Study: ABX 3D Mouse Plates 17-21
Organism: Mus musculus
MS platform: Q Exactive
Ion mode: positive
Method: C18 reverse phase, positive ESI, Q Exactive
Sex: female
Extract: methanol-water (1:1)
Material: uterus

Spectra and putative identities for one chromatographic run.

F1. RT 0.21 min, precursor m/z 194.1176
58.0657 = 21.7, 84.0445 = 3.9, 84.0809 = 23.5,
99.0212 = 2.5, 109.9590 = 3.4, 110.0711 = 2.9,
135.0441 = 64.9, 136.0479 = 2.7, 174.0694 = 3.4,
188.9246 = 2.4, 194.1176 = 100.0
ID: Ion C11H16NO2+, likely [M+H]+ of C11H15NO2; structure open. Estimated probability 0.95.
Peak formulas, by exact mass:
194.1176 C11H16NO2+ (precursor)
135.0441 C8H7O2+
84.0809 C5H10N+
84.0445 C4H6NO+
58.0657 C3H8N+
Candidates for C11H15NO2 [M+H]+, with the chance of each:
6% 1,3-Benzodioxolylbutanamine, CCC(N)Cc1ccc2c(c1)OCO2
4% CNC(C)Cc1cccc(C(=O)O)c1 (in silico)
3% 3-[[ethyl(methyl)amino]methyl]benzoic acid, CCN(C)Cc1cccc(C(=O)O)c1
87% something else

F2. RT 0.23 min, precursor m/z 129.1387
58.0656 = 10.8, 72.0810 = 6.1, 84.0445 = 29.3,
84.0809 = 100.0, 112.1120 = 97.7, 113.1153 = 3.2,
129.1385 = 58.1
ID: Ion formula C7H17N2+; adduct and structure open. Class: Organonitrogen compounds. Possibly formed in the source. Estimated probability 1.00.
Peak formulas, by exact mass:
129.1385 C7H17N2+ (precursor)
112.1120 C7H14N+
84.0809 C5H10N+
72.0810 C4H10N+
58.0656 C3H8N+

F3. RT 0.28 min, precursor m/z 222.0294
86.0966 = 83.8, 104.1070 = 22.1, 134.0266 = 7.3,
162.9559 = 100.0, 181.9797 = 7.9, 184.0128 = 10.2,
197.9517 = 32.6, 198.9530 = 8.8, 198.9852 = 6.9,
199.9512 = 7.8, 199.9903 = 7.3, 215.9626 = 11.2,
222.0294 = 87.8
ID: Ion formula C5H14KNO4P+; adduct and structure open. This ion alone may not settle the call. Estimated probability 0.96.
Peak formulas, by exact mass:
222.0294 C5H14KNO4P+ (precursor)
162.9559 C2H5KO4P+
104.1070 C5H14NO+
86.0966 C5H12N+

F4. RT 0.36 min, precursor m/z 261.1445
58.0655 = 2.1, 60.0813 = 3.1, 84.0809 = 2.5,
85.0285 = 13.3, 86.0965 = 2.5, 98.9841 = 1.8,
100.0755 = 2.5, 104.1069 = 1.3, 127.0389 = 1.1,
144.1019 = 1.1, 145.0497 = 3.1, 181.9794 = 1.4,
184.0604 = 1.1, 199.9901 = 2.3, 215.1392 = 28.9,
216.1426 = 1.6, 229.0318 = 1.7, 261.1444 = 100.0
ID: Ion formula C11H21N2O5+; adduct and structure open. Estimated probability 1.00.
Peak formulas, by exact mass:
261.1444 C11H21N2O5+ (precursor)
215.1392 C10H19N2O3+
145.0497 C6H9O4+
104.1069 C5H14NO+
100.0755 C5H10NO+
86.0965 C5H12N+
85.0285 C4H5O2+
84.0809 C5H10N+
60.0813 C3H10N+
58.0655 C3H8N+

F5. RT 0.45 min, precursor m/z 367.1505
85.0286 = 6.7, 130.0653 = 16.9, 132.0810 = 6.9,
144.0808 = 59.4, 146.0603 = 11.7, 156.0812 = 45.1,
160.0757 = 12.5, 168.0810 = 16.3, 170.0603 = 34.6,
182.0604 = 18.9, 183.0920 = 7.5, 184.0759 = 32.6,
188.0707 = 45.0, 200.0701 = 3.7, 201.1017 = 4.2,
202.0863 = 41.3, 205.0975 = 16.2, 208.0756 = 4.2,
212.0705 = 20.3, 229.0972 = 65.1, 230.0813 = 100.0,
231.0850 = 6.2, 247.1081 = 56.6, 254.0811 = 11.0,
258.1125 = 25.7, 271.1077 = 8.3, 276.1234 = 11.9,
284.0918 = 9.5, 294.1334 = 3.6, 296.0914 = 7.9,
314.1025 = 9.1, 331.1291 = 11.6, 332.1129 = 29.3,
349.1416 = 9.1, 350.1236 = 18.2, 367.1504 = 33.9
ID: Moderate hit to 1-beta-D-Glucopyranosyl-L-tryptophan, NC(Cc1cn(C2OC(CO)C(O)C(O)C2O)c2ccccc12)C(=O)O; C17H22N2O7 as [M+H]+. The formula is firmer than the structure. Compound class: Nucleosides, nucleotides, and analogues / Nucleoside and nucleotide analogues.
Peak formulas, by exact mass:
367.1504 C17H23N2O7+ (precursor)
332.1129 C17H18NO6+
314.1025 C17H16NO5+
276.1234 C15H18NO4+
258.1125 C15H16NO3+
230.0813 C13H12NO3+
229.0972 C13H13N2O2+
208.0756 C14H10NO+
202.0863 C12H12NO2+
200.0701 C12H10NO2+
188.0707 C11H10NO2+
184.0759 C12H10NO+
183.0920 C12H11N2+
182.0604 C12H8NO+
170.0603 C11H8NO+
168.0810 C12H10N+
160.0757 C10H10NO+
156.0812 C11H10N+
146.0603 C9H8NO+
144.0808 C10H10N+
132.0810 C9H10N+
130.0653 C9H8N+
85.0286 C4H5O2+

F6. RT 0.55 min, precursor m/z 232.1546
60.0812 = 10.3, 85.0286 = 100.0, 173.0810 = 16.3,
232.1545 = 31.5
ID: Ion formula C11H22NO4+; adduct and structure open. Class: Fatty Acyls. Estimated probability 1.00.
Peak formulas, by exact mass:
232.1545 C11H22NO4+ (precursor)
173.0810 C8H13O4+
85.0286 C4H5O2+
60.0812 C3H10N+

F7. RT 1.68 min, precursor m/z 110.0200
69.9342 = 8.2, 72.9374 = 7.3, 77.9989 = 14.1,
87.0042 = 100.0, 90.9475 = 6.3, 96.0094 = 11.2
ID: Unassigned.

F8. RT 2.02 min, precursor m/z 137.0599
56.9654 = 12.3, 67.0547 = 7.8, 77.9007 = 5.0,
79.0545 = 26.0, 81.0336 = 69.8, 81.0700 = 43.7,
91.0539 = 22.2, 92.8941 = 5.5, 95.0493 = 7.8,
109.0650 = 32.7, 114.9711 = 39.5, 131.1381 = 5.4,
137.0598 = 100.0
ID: Ion formula C8H9O2+; adduct and structure open. Estimated probability 1.00.
Peak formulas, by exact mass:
137.0598 C8H9O2+ (precursor)
109.0650 C7H9O+
95.0493 C6H7O+
91.0539 C7H7+
81.0700 C6H9+
81.0336 C5H5O+
79.0545 C6H7+
67.0547 C5H7+
Candidates, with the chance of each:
12% alpha-Methyl-2-furanacrolein, CC(C=O)=Cc1ccco1 as [M+H]+
4% Furfuryl propionate, CCC(=O)OCc1ccco1 as [M+H-H2O]+
3% 3-(3-Furanyl)-2-methyl-2-propenal, CC(C=O)=Cc1ccoc1 as [M+H]+
81% something else

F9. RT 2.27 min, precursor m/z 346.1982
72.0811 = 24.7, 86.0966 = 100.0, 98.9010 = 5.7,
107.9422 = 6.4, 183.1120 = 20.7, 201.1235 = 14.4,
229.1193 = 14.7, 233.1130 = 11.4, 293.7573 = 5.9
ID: Ion C15H28N3O6+, likely [M+H]+ of C15H27N3O6; structure open. Class: Polypeptides. Estimated probability 0.97.
Peak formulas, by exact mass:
233.1130 C9H17N2O5+
229.1193 C10H17N2O4+
201.1235 C9H17N2O3+
183.1120 C9H15N2O2+
86.0966 C5H12N+
72.0811 C4H10N+
Candidates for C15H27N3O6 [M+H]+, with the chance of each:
48% Ile-Asp-Val, CCC(C)C(N)C(=O)NC(CC(=O)O)C(=O)NC(C(=O)O)C(C)C
17% Leu-Asp-Val, CC(C)CC(N)C(=O)NC(CC(=O)O)C(=O)NC(C(=O)O)C(C)C
35% something else

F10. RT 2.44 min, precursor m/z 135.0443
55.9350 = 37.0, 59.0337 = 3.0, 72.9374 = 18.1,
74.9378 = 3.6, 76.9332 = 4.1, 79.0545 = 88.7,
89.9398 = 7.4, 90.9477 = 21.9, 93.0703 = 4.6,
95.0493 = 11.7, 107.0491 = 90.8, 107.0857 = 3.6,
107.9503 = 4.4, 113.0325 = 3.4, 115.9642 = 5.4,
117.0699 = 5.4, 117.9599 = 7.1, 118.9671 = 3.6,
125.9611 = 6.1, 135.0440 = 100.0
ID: Ion formula C8H7O2+; adduct and structure open. Estimated probability 1.00.
Peak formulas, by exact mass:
135.0440 C8H7O2+ (precursor)
107.0491 C7H7O+
79.0545 C6H7+
Candidates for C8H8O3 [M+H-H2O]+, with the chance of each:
37% Mandelic acid, O=C(O)C(O)c1ccccc1
63% something else

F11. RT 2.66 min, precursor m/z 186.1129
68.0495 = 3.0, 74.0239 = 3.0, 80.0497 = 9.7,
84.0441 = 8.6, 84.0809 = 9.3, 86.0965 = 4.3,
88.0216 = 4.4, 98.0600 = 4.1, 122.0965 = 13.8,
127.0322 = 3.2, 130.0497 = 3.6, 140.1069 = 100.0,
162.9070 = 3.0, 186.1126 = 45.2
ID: Ion C9H16NO3+, likely [M+H]+ of C9H15NO3; structure open. Class: Carboxylic acids and derivatives. Estimated probability 0.91.
Peak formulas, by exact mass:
186.1126 C9H16NO3+ (precursor)
140.1069 C8H14NO+
122.0965 C8H12N+
98.0600 C5H8NO+
86.0965 C5H12N+
84.0809 C5H10N+
84.0441 C4H6NO+
80.0497 C5H6N+

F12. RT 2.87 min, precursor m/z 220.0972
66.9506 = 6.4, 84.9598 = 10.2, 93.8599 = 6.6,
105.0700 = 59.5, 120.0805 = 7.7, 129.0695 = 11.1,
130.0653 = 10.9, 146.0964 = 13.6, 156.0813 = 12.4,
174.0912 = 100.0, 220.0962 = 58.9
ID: Ion formula C12H14NO3+; adduct and structure open. Class: Carboxylic acids and derivatives. Estimated probability 0.98.
Peak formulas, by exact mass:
220.0962 C12H14NO3+ (precursor)
174.0912 C11H12NO+
156.0813 C11H10N+
146.0964 C10H12N+
130.0653 C9H8N+
129.0695 C10H9+
120.0805 C8H10N+
105.0700 C8H9+

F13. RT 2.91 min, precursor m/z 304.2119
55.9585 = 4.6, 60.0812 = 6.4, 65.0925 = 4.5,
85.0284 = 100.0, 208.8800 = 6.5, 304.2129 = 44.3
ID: Level 3: CAR 8:0;O | C15H29NO5 | [M+H]+.
Peak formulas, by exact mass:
304.2129 C15H30NO5+ (precursor)
85.0284 C4H5O2+
60.0812 C3H10N+

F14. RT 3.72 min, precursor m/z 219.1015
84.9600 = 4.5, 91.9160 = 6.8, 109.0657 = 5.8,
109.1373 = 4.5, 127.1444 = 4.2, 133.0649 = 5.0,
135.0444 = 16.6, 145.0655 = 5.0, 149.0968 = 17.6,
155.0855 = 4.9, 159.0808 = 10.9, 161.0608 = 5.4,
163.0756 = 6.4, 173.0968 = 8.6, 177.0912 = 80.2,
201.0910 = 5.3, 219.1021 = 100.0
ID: Ion formula C13H15O3+; adduct and structure open. Estimated probability 1.00.
Peak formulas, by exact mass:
219.1021 C13H15O3+ (precursor)
201.0910 C13H13O2+
177.0912 C11H13O2+
173.0968 C12H13O+
163.0756 C10H11O2+
161.0608 C10H9O2+
159.0808 C11H11O+
155.0855 C12H11+
149.0968 C10H13O+
145.0655 C10H9O+
135.0444 C8H7O2+
133.0649 C9H9O+
109.0657 C7H9O+

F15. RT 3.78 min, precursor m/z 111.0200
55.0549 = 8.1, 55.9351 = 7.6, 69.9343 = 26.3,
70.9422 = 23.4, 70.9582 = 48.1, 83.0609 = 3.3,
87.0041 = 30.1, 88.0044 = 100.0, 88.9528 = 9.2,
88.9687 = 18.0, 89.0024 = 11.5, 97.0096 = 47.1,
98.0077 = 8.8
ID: Unknown.

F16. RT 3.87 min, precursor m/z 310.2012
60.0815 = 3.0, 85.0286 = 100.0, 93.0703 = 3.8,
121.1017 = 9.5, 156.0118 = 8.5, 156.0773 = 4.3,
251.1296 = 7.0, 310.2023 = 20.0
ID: Fragments are those of a acylcarnitine. Mass fits CAR 10:3, C17H27NO4, as [M+H]+.
Peak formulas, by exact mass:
310.2023 C17H28NO4+ (precursor)
121.1017 C9H13+
85.0286 C4H5O2+

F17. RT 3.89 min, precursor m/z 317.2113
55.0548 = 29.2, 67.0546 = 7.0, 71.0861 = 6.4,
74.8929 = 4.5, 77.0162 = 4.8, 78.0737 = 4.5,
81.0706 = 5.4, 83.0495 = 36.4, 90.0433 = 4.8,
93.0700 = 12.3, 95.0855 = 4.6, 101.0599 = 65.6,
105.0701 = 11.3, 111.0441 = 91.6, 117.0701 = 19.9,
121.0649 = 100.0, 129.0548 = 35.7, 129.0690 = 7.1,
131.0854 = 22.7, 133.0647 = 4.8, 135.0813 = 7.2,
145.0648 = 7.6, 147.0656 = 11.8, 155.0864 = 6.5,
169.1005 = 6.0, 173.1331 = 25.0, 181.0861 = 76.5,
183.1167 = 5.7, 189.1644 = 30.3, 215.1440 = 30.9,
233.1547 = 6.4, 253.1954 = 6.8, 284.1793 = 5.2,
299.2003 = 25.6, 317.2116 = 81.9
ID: Ion formula C20H29O3+; adduct and structure open. Estimated probability 1.00.
Peak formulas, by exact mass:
317.2116 C20H29O3+ (precursor)
299.2003 C20H27O2+
253.1954 C19H25+
233.1547 C15H21O2+
215.1440 C15H19O+
189.1644 C14H21+
183.1167 C14H15+
181.0861 C10H13O3+
173.1331 C13H17+
169.1005 C13H13+
155.0864 C12H11+
145.0648 C10H9O+
135.0813 C9H11O+
133.0647 C9H9O+
131.0854 C10H11+
129.0690 C10H9+
129.0548 C6H9O3+
121.0649 C8H9O+
117.0701 C9H9+
111.0441 C6H7O2+
105.0701 C8H9+
101.0599 C5H9O2+
95.0855 C7H11+
93.0700 C7H9+
83.0495 C5H7O+
81.0706 C6H9+
71.0861 C5H11+
67.0546 C5H7+
55.0548 C4H7+

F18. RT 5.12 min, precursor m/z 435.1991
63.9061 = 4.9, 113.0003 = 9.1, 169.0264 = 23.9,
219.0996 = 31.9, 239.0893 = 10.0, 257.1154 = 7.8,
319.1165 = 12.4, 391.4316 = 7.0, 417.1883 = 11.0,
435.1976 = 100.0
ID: Ion C21H32NaO8+, likely [M+Na]+ of C21H32O8; structure open. Estimated probability 0.95.
Peak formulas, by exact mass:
435.1976 C21H32NaO8+ (precursor)
417.1883 C21H30NaO7+
319.1165 C15H20NaO6+
257.1154 C14H18NaO3+
239.0893 C10H16NaO5+
219.0996 C11H16NaO3+
169.0264 C9H6NaO2+
Candidates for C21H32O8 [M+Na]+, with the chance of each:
6% C=CC1C(OC2OC(CO)C3(O)CCC(C)C2(O)C3O)CC=C(C(=O)OC)C1C (in silico)
4% CC(C)CC(=O)C1=C(O)C(O)(C(=O)CC2OC2(C)C)C(CC(O)C(C)(C)O)C1=O
90% something else
